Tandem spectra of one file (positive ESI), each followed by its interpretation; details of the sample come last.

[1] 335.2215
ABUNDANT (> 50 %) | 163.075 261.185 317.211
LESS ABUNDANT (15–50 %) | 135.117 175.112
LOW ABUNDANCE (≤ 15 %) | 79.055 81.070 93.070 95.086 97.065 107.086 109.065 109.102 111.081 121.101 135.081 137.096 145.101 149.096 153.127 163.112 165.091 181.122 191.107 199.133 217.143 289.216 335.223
Likely formula C20H30O4 ([M+H]+, ion C20H31O4+). RT = 637 s

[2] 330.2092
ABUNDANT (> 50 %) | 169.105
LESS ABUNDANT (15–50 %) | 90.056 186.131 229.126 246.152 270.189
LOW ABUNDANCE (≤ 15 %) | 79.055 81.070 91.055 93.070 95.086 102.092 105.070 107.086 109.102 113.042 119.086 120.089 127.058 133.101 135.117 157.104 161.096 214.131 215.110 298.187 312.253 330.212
Likely formula C17H31NO3S ([M+H]+, ion C17H32NO3S+). RT = 629 s

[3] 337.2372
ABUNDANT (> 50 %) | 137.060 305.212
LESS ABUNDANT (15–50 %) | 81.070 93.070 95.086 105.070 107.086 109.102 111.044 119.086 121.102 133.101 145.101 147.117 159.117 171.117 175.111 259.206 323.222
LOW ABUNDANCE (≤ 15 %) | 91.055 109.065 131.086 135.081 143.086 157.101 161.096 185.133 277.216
The ion is C20H33O4+. RT = 629 s

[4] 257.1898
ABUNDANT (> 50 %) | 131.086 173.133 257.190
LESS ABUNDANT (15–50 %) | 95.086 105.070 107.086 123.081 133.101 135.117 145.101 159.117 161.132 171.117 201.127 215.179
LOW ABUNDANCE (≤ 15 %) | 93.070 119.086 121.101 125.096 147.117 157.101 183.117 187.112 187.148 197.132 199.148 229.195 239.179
The ion is C18H25O+. RT = 641 s

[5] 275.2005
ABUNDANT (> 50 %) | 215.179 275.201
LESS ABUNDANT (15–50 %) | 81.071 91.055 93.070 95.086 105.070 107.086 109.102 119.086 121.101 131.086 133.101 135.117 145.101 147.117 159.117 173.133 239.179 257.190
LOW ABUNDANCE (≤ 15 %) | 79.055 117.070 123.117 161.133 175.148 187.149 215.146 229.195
The ion is C18H27O2+. RT = 637 s

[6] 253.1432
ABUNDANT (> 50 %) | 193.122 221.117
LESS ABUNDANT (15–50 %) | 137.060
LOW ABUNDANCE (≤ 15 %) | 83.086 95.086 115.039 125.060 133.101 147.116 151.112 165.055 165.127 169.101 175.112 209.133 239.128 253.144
Fragment formulas: 221.117 C13H17O3+, 193.122 C12H17O2+, 165.055 C9H9O3+, 137.060 C8H9O2+, 115.039 C5H7O3+, 83.086 C6H11+. Likely formula C14H20O4 ([M+H]+, ion C14H21O4+). RT = 632 s.
Structure candidates for C14H20O4 [M+H]+, most likely first: COC(=O)CCC(=O)C1=C(C)C(=O)CCC1(C)C (in silico), p=0.09; COC(=O)C1(C)CC2C(=O)CC1(C)C(=O)C2(C)C, p=0.07; something else, p=0.84

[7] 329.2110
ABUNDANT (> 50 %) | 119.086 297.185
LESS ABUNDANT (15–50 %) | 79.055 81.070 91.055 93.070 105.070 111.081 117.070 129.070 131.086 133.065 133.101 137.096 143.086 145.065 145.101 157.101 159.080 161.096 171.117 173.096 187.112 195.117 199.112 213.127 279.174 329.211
The ion is C21H29O3+. RT = 630 s

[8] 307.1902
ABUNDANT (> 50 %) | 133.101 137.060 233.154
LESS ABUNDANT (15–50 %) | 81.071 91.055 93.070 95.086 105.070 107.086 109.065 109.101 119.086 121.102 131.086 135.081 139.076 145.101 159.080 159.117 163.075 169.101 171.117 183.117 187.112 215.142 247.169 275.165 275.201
The ion is C18H27O4+. RT = 634 s

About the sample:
Source given for the study: environmental samples
Mass spectrometer: Q Exactive
Preparation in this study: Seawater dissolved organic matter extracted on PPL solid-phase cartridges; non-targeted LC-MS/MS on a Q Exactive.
Extract: PPL solid-phase extraction
Setting: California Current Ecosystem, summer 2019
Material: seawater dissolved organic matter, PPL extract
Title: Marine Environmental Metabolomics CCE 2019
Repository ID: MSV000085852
